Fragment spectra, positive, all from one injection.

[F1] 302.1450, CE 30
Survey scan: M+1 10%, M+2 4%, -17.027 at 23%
> 30 %:
87.0442 [C4H7O2+]; 105.0548 [C4H9O3+]; 123.0653 [C4H11O4+]
10–30 %:
69.0337 [C4H5O+]
≤ 10 %:
140.0343; 194.0789; 258.0769
Ion formula C10H24NO9+; adduct and structure open. Estimated probability 1.00. Retention 8.1 min.

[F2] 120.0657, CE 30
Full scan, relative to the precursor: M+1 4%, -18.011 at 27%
> 30 %:
56.0499 [C3H6N+ loss of CH2O2 + H2O]; 74.0602 [C3H8NO+ loss of CH2O2]
10–30 %:
102.0551 [C4H8NO2+ loss of H2O]
≤ 10 %:
120.0658 [C4H10NO3+ (precursor)]
Ion formula C4H10NO3+; adduct and structure open. Estimated probability 1.00. Retention 8.1 min.

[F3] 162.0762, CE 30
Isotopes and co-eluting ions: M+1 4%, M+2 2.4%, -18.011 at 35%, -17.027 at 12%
> 30 %:
84.0445 [C4H6NO+ loss of C2H6O3]; 98.0602 [C5H8NO+ loss of CH2O2 + H2O]; 98.0965; 114.0551 [C5H8NO2+ loss of CH4O2]; 144.0657 [C6H10NO3+ loss of H2O]; 162.0763 [C6H12NO4+ (precursor)]
10–30 %:
56.0498 [C3H6N+]; 60.0447 [C2H6NO+]; 72.0445 [C3H6NO+ loss of C3H6O3]; 81.0700; 96.0445 [C5H6NO+ loss of CH6O3]; 96.0808; 97.0285 [C5H5O2+ loss of CH7NO2]; 101.0234 [C4H5O3+ loss of C2H7NO]; 116.0708 [C5H10NO2+ loss of CH2O2]; 126.0551 [C6H8NO2+ loss of 2 H2O]; 132.0656 [C5H10NO3+ loss of CH2O]; 145.0693
Ion formula C6H12NO4+; adduct and structure open. Estimated probability 1.00. Retention 8.1 min.

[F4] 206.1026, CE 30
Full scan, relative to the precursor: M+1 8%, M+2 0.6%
> 30 %:
160.0969 [C7H14NO3+ loss of CH2O2]; 170.0813 [C8H12NO3+ loss of 2 H2O]; 206.1025 [C8H16NO5+ (precursor)]
10–30 %:
84.0445 [C4H6NO+]; 124.0758 [C7H10NO+ loss of CH6O4]; 142.0864 [C7H12NO2+ loss of CH2O2 + H2O]; 188.0919 [C8H14NO4+ loss of H2O]
≤ 10 %:
58.0654 [C3H8N+]; 60.0447 [C2H6NO+]; 76.0759 [C3H10NO+]; 85.0284 [C4H5O2+]; 96.0808 [C6H10N+]; 102.0552 [C4H8NO2+]; 114.0551 [C5H8NO2+ loss of C3H8O3]; 122.0602 [C7H8NO+ loss of CH8O4]; 132.0655 [C5H10NO3+ loss of C3H6O2]; 140.0708 [C7H10NO2+ loss of CH6O3]; 152.0707 [C8H10NO2+ loss of 3 H2O]
Likely formula C8H15NO5 ([M+H]+, ion C8H16NO5+). Likely class: Carboxylic acids and derivatives. Estimated probability 1.00. Retention 8.1 min.

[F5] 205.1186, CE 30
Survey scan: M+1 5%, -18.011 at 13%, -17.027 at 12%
> 30 %:
58.0655 [C3H8N+]; 76.0758 [C3H10NO+]; 188.0919 [C8H14NO4+ loss of NH3]
10–30 %:
84.0446 [C4H6NO+]; 130.0499 [C5H8NO3+ loss of C3H9NO]; 142.0865 [C7H12NO2+ loss of CH5NO2]; 169.0496; 187.1078 [C8H15N2O3+ loss of H2O]; 205.1183 [C8H17N2O4+ (precursor)]
≤ 10 %:
72.0446 [C3H6NO+]; 85.0287 [C4H5O2+]; 97.0286 [C5H5O2+]; 109.0287 [C6H5O2+ loss of C2H12N2O2]; 170.0815 [C8H12NO3+ loss of H2O + NH3]
Likely formula C8H16N2O4 ([M+H]+, ion C8H17N2O4+). Likely class: Carboxylic acids and derivatives. Estimated probability 0.99. Retention 8.1 min.

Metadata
Organism or sample type: Arabidopsis thaliana
Instrument: Thermo Q Exactive HF hybrid Orbitrap
Method: HILIC amide, positive mode
Material: plant tissue
Dataset: Arabidopsis Nit1 knockout metabolomics
